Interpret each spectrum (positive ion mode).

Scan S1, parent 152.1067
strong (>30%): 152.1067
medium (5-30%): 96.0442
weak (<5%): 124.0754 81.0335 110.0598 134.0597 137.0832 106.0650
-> Composition C9H14NO+; not identified further. Retention 0.7 min.
Fragment ions: m/z 81.0335 C5H5O+ (loss of C4H9N); m/z 96.0442 C5H6NO+ (loss of C4H8); m/z 110.0598 C6H8NO+ (loss of C3H6); m/z 124.0754 C7H10NO+ (loss of C2H4); m/z 152.1067 C9H14NO+ precursor
Chance of each structure for C9H13NO [M+H]+: 0.46 N-butyl-1-(furan-2-yl)methanimine, CCCCN=Cc1ccco1; 0.09 1-(furan-2-yl)-N-isobutylmethanimine, CC(C)CN=Cc1ccco1; 0.45 not listed

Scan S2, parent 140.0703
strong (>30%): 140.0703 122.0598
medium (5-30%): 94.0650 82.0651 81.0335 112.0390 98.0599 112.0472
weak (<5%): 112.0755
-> Composition C7H10NO2+; not identified further. Retention 1.1 min.
Fragment ions: m/z 81.0335 C5H5O+ (loss of C2H5NO); m/z 82.0651 C5H8N+ (loss of C2H2O2); m/z 94.0650 C6H8N+ (loss of CH2O2); m/z 98.0599 C5H8NO+ (loss of C2H2O); m/z 112.0390 C5H6NO2+ (loss of C2H4); m/z 112.0755 C6H10NO+ (loss of CO); m/z 122.0598 C7H8NO+ (loss of H2O); m/z 140.0703 C7H10NO2+ precursor

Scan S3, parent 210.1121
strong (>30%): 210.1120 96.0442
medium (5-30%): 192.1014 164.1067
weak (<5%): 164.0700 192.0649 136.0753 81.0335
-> Composition C11H16NO3+; not identified further. Retention 1.2 min.
Fragment ions: m/z 96.0442 C5H6NO+; m/z 164.0700 C9H10NO2+ (loss of C2H6O); m/z 164.1067 C10H14NO+ (loss of CH2O2); m/z 192.1014 C11H14NO2+ (loss of H2O); m/z 210.1120 C11H16NO3+ precursor

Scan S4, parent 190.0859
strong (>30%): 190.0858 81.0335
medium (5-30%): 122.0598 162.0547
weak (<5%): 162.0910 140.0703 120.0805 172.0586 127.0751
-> Composition C11H12NO2+; not identified further. Retention 1.2 min.
Fragment ions: m/z 81.0335 C5H5O+; m/z 120.0805 C8H10N+ (loss of C3H2O2); m/z 122.0598 C7H8NO+ (loss of C4H4O); m/z 140.0703 C7H10NO2+ (loss of C4H2); m/z 162.0547 C9H8NO2+ (loss of C2H4); m/z 162.0910 C10H12NO+ (loss of CO); m/z 190.0858 C11H12NO2+ precursor

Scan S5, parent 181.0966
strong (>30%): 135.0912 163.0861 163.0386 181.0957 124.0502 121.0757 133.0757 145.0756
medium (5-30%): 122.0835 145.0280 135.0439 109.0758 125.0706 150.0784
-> Composition C9H13N2O2+; not identified further. Retention 0.9 min.
Fragment ions: m/z 109.0758 C6H9N2+ (loss of C3H4O2); m/z 121.0757 C7H9N2+ (loss of C2H4O2); m/z 122.0835 C7H10N2+•; m/z 125.0706 C6H9N2O+ (loss of C3H4O); m/z 133.0757 C8H9N2+ (loss of CH4O2); m/z 135.0439 C8H7O2+ (loss of CH6N2); m/z 135.0912 C8H11N2+ (loss of CH2O2); m/z 145.0756 C9H9N2+ (loss of 2 H2O); m/z 150.0784 C8H10N2O+•; m/z 163.0861 C9H11N2O+ (loss of H2O); m/z 181.0957 C9H13N2O2+ precursor

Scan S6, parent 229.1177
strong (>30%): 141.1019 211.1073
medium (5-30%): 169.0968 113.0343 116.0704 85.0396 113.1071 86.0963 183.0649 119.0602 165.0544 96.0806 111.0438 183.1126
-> C10H17N2O4+; most likely C10H16N2O4 as [M+H]+. No structure assigned. Class: Carboxylic acids and derivatives. Retention 1.1 min.
Fragment ions: m/z 85.0396 C3H5N2O+; m/z 86.0963 C5H12N+; m/z 96.0806 C6H10N+; m/z 111.0438 C6H7O2+; m/z 113.0343 C4H5N2O2+; m/z 113.1071 C6H13N2+; m/z 116.0704 C5H10NO2+; m/z 119.0602 C7H7N2+; m/z 141.1019 C7H13N2O+ (loss of C3H4O3); m/z 165.0544 C9H9O3+ (loss of CH8N2O); m/z 169.0968 C8H13N2O2+ (loss of C2H4O2); m/z 183.0649 C9H11O4+ (loss of CH6N2); m/z 183.1126 C9H15N2O2+ (loss of CH2O2); m/z 211.1073 C10H15N2O3+ (loss of H2O)
Chance of each structure for C10H16N2O4 [M+H]+: 0.17 CC(C)CC1NC(=O)C(CC(=O)O)NC1=O; 0.04 2-(5-butan-2-yl-3,6-dioxopiperazin-2-yl)acetic acid, CCC(C)C1NC(=O)C(CC(=O)O)NC1=O (in silico); 0.79 not listed

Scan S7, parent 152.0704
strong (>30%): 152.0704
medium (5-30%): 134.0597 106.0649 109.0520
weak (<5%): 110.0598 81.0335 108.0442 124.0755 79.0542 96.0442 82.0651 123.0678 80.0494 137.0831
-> Composition C8H10NO2+; not identified further. Retention 1.2 min.
Fragment ions: m/z 79.0542 C6H7+ (loss of C2H3NO2); m/z 81.0335 C5H5O+ (loss of C3H5NO); m/z 96.0442 C5H6NO+ (loss of C3H4O); m/z 106.0649 C7H8N+ (loss of CH2O2); m/z 108.0442 C6H6NO+ (loss of C2H4O); m/z 109.0520 C6H7NO+•; m/z 110.0598 C6H8NO+ (loss of C2H2O); m/z 124.0755 C7H10NO+ (loss of CO); m/z 134.0597 C8H8NO+ (loss of H2O); m/z 152.0704 C8H10NO2+ precursor

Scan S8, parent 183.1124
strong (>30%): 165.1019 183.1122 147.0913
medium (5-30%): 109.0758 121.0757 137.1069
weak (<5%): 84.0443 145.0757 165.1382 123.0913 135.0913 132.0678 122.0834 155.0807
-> Composition C9H15N2O2+; not identified further. Retention 0.7 min.
Fragment ions: m/z 84.0443 C4H6NO+ (loss of C5H9NO); m/z 109.0758 C6H9N2+ (loss of C3H6O2); m/z 121.0757 C7H9N2+ (loss of C2H6O2); m/z 137.1069 C8H13N2+ (loss of CH2O2); m/z 147.0913 C9H11N2+ (loss of 2 H2O); m/z 165.1019 C9H13N2O+ (loss of H2O); m/z 183.1122 C9H15N2O2+ precursor

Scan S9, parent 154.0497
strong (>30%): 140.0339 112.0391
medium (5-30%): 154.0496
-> C7H8NO3+; most likely C7H7NO3 as [M+H]+. No structure assigned. Class: Pyridines and derivatives. Retention 1.4 min.
Fragment ions: m/z 112.0391 C5H6NO2+ (loss of C2H2O); m/z 140.0339 C6H6NO3+ (loss of CH2); m/z 154.0496 C7H8NO3+ precursor
Chance of each structure for C7H7NO3 [M+H]+: 0.18 methyl 3-hydroxypyridine-2-carboxylate, COC(=O)c1ncccc1O; 0.82 not listed

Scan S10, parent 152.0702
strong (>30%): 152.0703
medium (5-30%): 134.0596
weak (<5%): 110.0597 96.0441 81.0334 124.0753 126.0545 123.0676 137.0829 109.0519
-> Composition C8H10NO2+; not identified further. Retention 0.8 min.
Fragment ions: m/z 81.0334 C5H5O+ (loss of C3H5NO); m/z 96.0441 C5H6NO+ (loss of C3H4O); m/z 110.0597 C6H8NO+ (loss of C2H2O); m/z 124.0753 C7H10NO+ (loss of CO); m/z 134.0596 C8H8NO+ (loss of H2O); m/z 152.0703 C8H10NO2+ precursor
Chance of each structure for C8H11NO3 [M+H-H2O]+: 0.30 pyridoxine, Cc1ncc(CO)c(CO)c1O; 0.70 not listed

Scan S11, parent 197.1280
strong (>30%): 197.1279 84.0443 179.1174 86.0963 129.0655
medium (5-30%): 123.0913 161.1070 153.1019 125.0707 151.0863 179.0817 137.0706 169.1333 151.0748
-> Composition C10H17N2O2+; not identified further. Retention 1.1 min.
Fragment ions: m/z 84.0443 C4H6NO+; m/z 86.0963 C5H12N+; m/z 123.0913 C7H11N2+ (loss of C3H6O2); m/z 125.0707 C6H9N2O+ (loss of C4H8O); m/z 129.0655 C5H9N2O2+ (loss of C5H8); m/z 137.0706 C7H9N2O+ (loss of C3H8O); m/z 151.0748 C9H11O2+ (loss of CH6N2); m/z 151.0863 C8H11N2O+ (loss of C2H6O); m/z 153.1019 C8H13N2O+ (loss of C2H4O); m/z 161.1070 C10H13N2+ (loss of 2 H2O); m/z 169.1333 C9H17N2O+ (loss of CO); m/z 179.1174 C10H15N2O+ (loss of H2O); m/z 197.1279 C10H17N2O2+ precursor

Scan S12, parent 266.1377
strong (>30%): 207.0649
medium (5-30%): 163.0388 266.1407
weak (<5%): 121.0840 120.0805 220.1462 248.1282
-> Composition C14H20NO4+; not identified further. Retention 1.3 min.
Fragment ions: m/z 163.0388 C9H7O3+; m/z 207.0649 C11H11O4+ (loss of C3H9N); m/z 266.1407 C14H20NO4+ precursor

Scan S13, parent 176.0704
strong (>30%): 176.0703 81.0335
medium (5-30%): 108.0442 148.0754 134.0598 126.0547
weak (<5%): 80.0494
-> Composition C10H10NO2+; not identified further. Retention 1.0 min.
Fragment ions: m/z 81.0335 C5H5O+ (loss of C5H5NO); m/z 108.0442 C6H6NO+ (loss of C4H4O); m/z 126.0547 C6H8NO2+ (loss of C4H2); m/z 134.0598 C8H8NO+ (loss of C2H2O); m/z 148.0754 C9H10NO+ (loss of CO); m/z 176.0703 C10H10NO2+ precursor

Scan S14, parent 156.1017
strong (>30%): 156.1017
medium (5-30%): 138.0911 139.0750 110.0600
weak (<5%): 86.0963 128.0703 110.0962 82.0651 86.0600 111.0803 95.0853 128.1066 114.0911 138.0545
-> C8H14NO2+; most likely C8H13NO2 as [M+H]+. No structure assigned. Retention 1.0 min.
Fragment ions: m/z 82.0651 C5H8N+ (loss of C3H6O2); m/z 86.0600 C4H8NO+ (loss of C4H6O); m/z 86.0963 C5H12N+ (loss of C3H2O2); m/z 95.0853 C7H11+ (loss of CH3NO2); m/z 110.0600 C6H8NO+ (loss of C2H6O); m/z 110.0962 C7H12N+ (loss of CH2O2); m/z 111.0803 C7H11O+ (loss of CH3NO); m/z 114.0911 C6H12NO+ (loss of C2H2O); m/z 128.0703 C6H10NO2+ (loss of C2H4); m/z 128.1066 C7H14NO+ (loss of CO); m/z 138.0911 C8H12NO+ (loss of H2O); m/z 139.0750 C8H11O2+ (loss of NH3); m/z 156.1017 C8H14NO2+ precursor

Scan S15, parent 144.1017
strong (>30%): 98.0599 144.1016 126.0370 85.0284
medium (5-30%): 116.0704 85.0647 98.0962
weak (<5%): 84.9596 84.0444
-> Composition C7H14NO2+; not identified further. Retention 1.3 min.
Fragment ions: m/z 85.0284 C4H5O2+ (loss of C3H9N); m/z 85.0647 C5H9O+ (loss of C2H5NO); m/z 98.0599 C5H8NO+ (loss of C2H6O); m/z 98.0962 C6H12N+ (loss of CH2O2); m/z 116.0704 C5H10NO2+ (loss of C2H4); m/z 144.1016 C7H14NO2+ precursor

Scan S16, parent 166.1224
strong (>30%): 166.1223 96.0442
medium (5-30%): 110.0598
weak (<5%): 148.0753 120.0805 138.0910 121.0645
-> Composition C10H16NO+; not identified further. Retention 1.3 min.
Fragment ions: m/z 96.0442 C5H6NO+ (loss of C5H10); m/z 110.0598 C6H8NO+ (loss of C4H8); m/z 166.1223 C10H16NO+ precursor

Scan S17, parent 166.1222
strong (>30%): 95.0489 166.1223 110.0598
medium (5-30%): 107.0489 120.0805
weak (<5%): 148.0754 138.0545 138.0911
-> Composition C10H16NO+; not identified further. Retention 0.9 min.
Fragment ions: m/z 95.0489 C6H7O+ (loss of C4H9N); m/z 107.0489 C7H7O+ (loss of C3H9N); m/z 110.0598 C6H8NO+ (loss of C4H8); m/z 120.0805 C8H10N+ (loss of C2H6O); m/z 166.1223 C10H16NO+ precursor

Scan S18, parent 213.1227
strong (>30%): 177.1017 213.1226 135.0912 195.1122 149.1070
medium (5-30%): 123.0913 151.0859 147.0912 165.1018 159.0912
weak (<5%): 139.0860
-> C10H17N2O3+; most likely C10H16N2O3 as [M+H]+. No structure assigned. Retention 0.8 min.
Fragment ions: m/z 123.0913 C7H11N2+ (loss of C3H6O3); m/z 135.0912 C8H11N2+ (loss of C2H6O3); m/z 147.0912 C9H11N2+ (loss of CH6O3); m/z 149.1070 C9H13N2+ (loss of CH2O2 + H2O); m/z 151.0859 C8H11N2O+ (loss of C2H6O2); m/z 159.0912 C10H11N2+ (loss of 3 H2O); m/z 165.1018 C9H13N2O+ (loss of CH4O2); m/z 177.1017 C10H13N2O+ (loss of 2 H2O); m/z 195.1122 C10H15N2O2+ (loss of H2O); m/z 213.1226 C10H17N2O3+ precursor
Chance of each structure for C10H16N2O3 [M+H]+: 0.08 Cc1cnc(C)c(CC(O)C(O)CO)n1 (in silico); 0.07 4-(5,6-dimethylpyrazin-2-yl)butane-1,2,3-triol, Cc1ncc(CC(O)C(O)CO)nc1C; 0.04 Cc1cnc(CC(O)C(O)CO)c(C)n1 (in silico); 0.81 not listed

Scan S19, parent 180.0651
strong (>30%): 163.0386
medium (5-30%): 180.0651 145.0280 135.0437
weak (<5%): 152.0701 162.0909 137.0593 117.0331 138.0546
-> Composition C9H10NO3+; not identified further. Retention 0.7 min.
Fragment ions: m/z 135.0437 C8H7O2+ (loss of CH3NO); m/z 145.0280 C9H5O2+ (loss of H2O + NH3); m/z 163.0386 C9H7O3+ (loss of NH3); m/z 180.0651 C9H10NO3+ precursor

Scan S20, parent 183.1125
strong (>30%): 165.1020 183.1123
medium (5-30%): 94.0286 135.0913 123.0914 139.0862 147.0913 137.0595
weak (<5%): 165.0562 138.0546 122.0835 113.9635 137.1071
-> Composition C9H15N2O2+; not identified further. Possibly formed in the source. Retention 1.2 min.
Fragment ions: m/z 94.0286 C5H4NO+ (loss of C4H11NO); m/z 123.0914 C7H11N2+ (loss of C2H4O2); m/z 135.0913 C8H11N2+ (loss of CH4O2); m/z 137.0595 C8H9O2+ (loss of CH6N2); m/z 139.0862 C7H11N2O+ (loss of C2H4O); m/z 147.0913 C9H11N2+ (loss of 2 H2O); m/z 165.1020 C9H13N2O+ (loss of H2O); m/z 183.1123 C9H15N2O2+ precursor

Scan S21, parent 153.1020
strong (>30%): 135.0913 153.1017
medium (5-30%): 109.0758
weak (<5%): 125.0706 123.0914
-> Composition C8H13N2O+; not identified further. Retention 1.1 min.
Fragment ions: m/z 109.0758 C6H9N2+ (loss of C2H4O); m/z 125.0706 C6H9N2O+ (loss of C2H4); m/z 135.0913 C8H11N2+ (loss of H2O); m/z 153.1017 C8H13N2O+ precursor

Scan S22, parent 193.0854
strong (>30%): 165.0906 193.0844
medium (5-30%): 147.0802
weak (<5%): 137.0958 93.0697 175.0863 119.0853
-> Composition C11H13O3+; not identified further. Retention 0.8 min.
Fragment ions: m/z 147.0802 C10H11O+ (loss of CH2O2); m/z 165.0906 C10H13O2+ (loss of CO); m/z 193.0844 C11H13O3+ precursor

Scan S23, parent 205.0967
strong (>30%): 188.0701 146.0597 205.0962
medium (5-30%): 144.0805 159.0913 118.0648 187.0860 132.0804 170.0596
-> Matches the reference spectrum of Tryptophan. Formula C11H12N2O2, ion [M+H]+, structure NC(Cc1c[nH]c2ccccc12)C(=O)O. Could also be O=C(O)CNCc1c[nH]c2ccccc12. Retention 0.8 min.
Fragment ions: m/z 118.0648 C8H8N+ (loss of C3H5NO2); m/z 132.0804 C9H10N+ (loss of C2H3NO2); m/z 144.0805 C10H10N+ (loss of CH3NO2); m/z 146.0597 C9H8NO+ (loss of C2H5NO); m/z 159.0913 C10H11N2+ (loss of CH2O2); m/z 170.0596 C11H8NO+ (loss of H2O + NH3); m/z 188.0701 C11H10NO2+ (loss of NH3); m/z 205.0962 C11H13N2O2+ precursor

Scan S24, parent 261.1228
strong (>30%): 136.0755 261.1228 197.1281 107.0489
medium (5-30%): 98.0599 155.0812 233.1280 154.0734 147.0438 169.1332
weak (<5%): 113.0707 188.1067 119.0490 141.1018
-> [M+H]+ of C14H16N2O3. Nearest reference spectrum cyclo(tyrosyl-prolyl), O=C1C(Cc2ccc(O)cc2)N=C(O)C2CCCN12; the fit is partial, so an isomer is as likely. Retention 1.4 min.
Fragment ions: m/z 98.0599 C5H8NO+; m/z 107.0489 C7H7O+; m/z 113.0707 C5H9N2O+; m/z 119.0490 C8H7O+; m/z 136.0755 C8H10NO+; m/z 147.0438 C9H7O2+; m/z 155.0812 C7H11N2O2+; m/z 188.1067 C12H14NO+ (loss of C2H3NO2); m/z 233.1280 C13H17N2O2+ (loss of CO); m/z 261.1228 C14H17N2O3+ precursor

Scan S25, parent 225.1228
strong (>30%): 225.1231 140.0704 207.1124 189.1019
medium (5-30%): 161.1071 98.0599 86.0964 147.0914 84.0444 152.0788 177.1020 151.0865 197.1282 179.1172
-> Composition C11H17N2O3+; not identified further. Retention 0.9 min.
Fragment ions: m/z 84.0444 C4H6NO+; m/z 86.0964 C5H12N+; m/z 98.0599 C5H8NO+; m/z 140.0704 C7H10NO2+ (loss of C4H7NO); m/z 147.0914 C9H11N2+ (loss of C2H6O3); m/z 151.0865 C8H11N2O+ (loss of C3H6O2); m/z 161.1071 C10H13N2+ (loss of CH2O2 + H2O); m/z 177.1020 C10H13N2O+ (loss of CH4O2); m/z 179.1172 C10H15N2O+ (loss of CH2O2); m/z 189.1019 C11H13N2O+ (loss of 2 H2O); m/z 197.1282 C10H17N2O2+ (loss of CO); m/z 207.1124 C11H15N2O2+ (loss of H2O); m/z 225.1231 C11H17N2O3+ precursor

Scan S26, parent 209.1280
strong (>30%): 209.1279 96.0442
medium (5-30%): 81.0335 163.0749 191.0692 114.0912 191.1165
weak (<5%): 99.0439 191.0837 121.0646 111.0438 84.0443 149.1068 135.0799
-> Composition C11H17N2O2+; not identified further. Retention 1.0 min.
Fragment ions: m/z 81.0335 C5H5O+; m/z 96.0442 C5H6NO+; m/z 99.0439 C5H7O2+; m/z 114.0912 C6H12NO+ (loss of C5H5NO); m/z 163.0749 C10H11O2+ (loss of CH6N2); m/z 191.1165 C11H15N2O+ (loss of H2O); m/z 209.1279 C11H17N2O2+ precursor

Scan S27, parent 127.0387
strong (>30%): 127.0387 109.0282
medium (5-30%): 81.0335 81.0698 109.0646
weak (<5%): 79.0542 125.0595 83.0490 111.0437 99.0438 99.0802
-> Composition C6H7O3+; not identified further. Retention 1.1 min.
Fragment ions: m/z 81.0335 C5H5O+ (loss of CH2O2); m/z 109.0282 C6H5O2+ (loss of H2O); m/z 127.0387 C6H7O3+ precursor

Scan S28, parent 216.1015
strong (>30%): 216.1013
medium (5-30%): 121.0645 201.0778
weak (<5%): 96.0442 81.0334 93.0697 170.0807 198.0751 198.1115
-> Composition C13H14NO2+; not identified further. Retention 0.9 min.
Fragment ions: m/z 81.0334 C5H5O+; m/z 93.0697 C7H9+; m/z 96.0442 C5H6NO+; m/z 121.0645 C8H9O+ (loss of C5H5NO); m/z 201.0778 C12H11NO2+•; m/z 216.1013 C13H14NO2+ precursor

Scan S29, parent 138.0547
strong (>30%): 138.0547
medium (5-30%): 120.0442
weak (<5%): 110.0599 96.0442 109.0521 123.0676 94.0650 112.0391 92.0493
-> Composition C7H8NO2+; not identified further. Retention 1.3 min.
Fragment ions: m/z 94.0650 C6H8N+ (loss of CO2); m/z 96.0442 C5H6NO+ (loss of C2H2O); m/z 109.0521 C6H7NO+•; m/z 110.0599 C6H8NO+ (loss of CO); m/z 120.0442 C7H6NO+ (loss of H2O); m/z 138.0547 C7H8NO2+ precursor

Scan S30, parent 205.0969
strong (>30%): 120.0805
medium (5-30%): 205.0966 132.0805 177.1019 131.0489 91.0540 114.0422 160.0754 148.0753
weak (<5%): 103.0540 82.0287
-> Composition C11H13N2O2+; not identified further. Class: Carboxylic acids and derivatives. Retention 1.3 min.
Fragment ions: m/z 91.0540 C7H7+; m/z 103.0540 C8H7+; m/z 120.0805 C8H10N+ (loss of C3H3NO2); m/z 131.0489 C9H7O+ (loss of C2H6N2O); m/z 132.0805 C9H10N+ (loss of C2H3NO2); m/z 148.0753 C9H10NO+ (loss of C2H3NO); m/z 160.0754 C10H10NO+ (loss of CH3NO); m/z 177.1019 C10H13N2O+ (loss of CO); m/z 205.0966 C11H13N2O2+ precursor

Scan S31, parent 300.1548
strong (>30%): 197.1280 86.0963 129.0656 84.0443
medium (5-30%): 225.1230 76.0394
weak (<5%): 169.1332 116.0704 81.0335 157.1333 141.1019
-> C13H22N3O5+; most likely C13H21N3O5 as [M+H]+. No structure assigned. Retention 1.4 min.
Fragment ions: m/z 76.0394 C2H6NO2+; m/z 84.0443 C4H6NO+; m/z 86.0963 C5H12N+; m/z 116.0704 C5H10NO2+; m/z 129.0656 C5H9N2O2+; m/z 169.1332 C9H17N2O+; m/z 197.1280 C10H17N2O2+; m/z 225.1230 C11H17N2O3+ (loss of C2H5NO2)

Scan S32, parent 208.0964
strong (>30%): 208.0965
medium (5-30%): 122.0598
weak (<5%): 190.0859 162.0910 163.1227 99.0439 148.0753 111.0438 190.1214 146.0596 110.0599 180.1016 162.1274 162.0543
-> C11H14NO3+; most likely C11H13NO3 as [M+H]+. No structure assigned. Retention 1.3 min.
Fragment ions: m/z 99.0439 C5H7O2+; m/z 110.0599 C6H8NO+ (loss of C5H6O2); m/z 111.0438 C6H7O2+ (loss of C5H7NO); m/z 122.0598 C7H8NO+ (loss of C4H6O2); m/z 146.0596 C9H8NO+ (loss of C2H6O2); m/z 148.0753 C9H10NO+ (loss of C2H4O2); m/z 162.0910 C10H12NO+ (loss of CH2O2); m/z 180.1016 C10H14NO2+ (loss of CO); m/z 190.0859 C11H12NO2+ (loss of H2O); m/z 208.0965 C11H14NO3+ precursor

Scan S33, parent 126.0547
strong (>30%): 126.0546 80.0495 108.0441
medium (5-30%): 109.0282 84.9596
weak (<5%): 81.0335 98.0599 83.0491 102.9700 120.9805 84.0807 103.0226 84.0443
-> Composition C6H8NO2+; not identified further. Class: Phenols. Retention 0.9 min.
Fragment ions: m/z 80.0495 C5H6N+ (loss of CH2O2); m/z 81.0335 C5H5O+ (loss of CH3NO); m/z 83.0491 C5H7O+ (loss of HNCO); m/z 98.0599 C5H8NO+ (loss of CO); m/z 108.0441 C6H6NO+ (loss of H2O); m/z 109.0282 C6H5O2+ (loss of NH3); m/z 126.0546 C6H8NO2+ precursor

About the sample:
Mass spectrometer: Q Exactive
Sample metadata: material: coffee stain extract; run type: standard; extract: methanol-water (1:1); method: C18 reverse phase, ESI positive, Q Exactive
Project: phase2 1000 teeth
Accession: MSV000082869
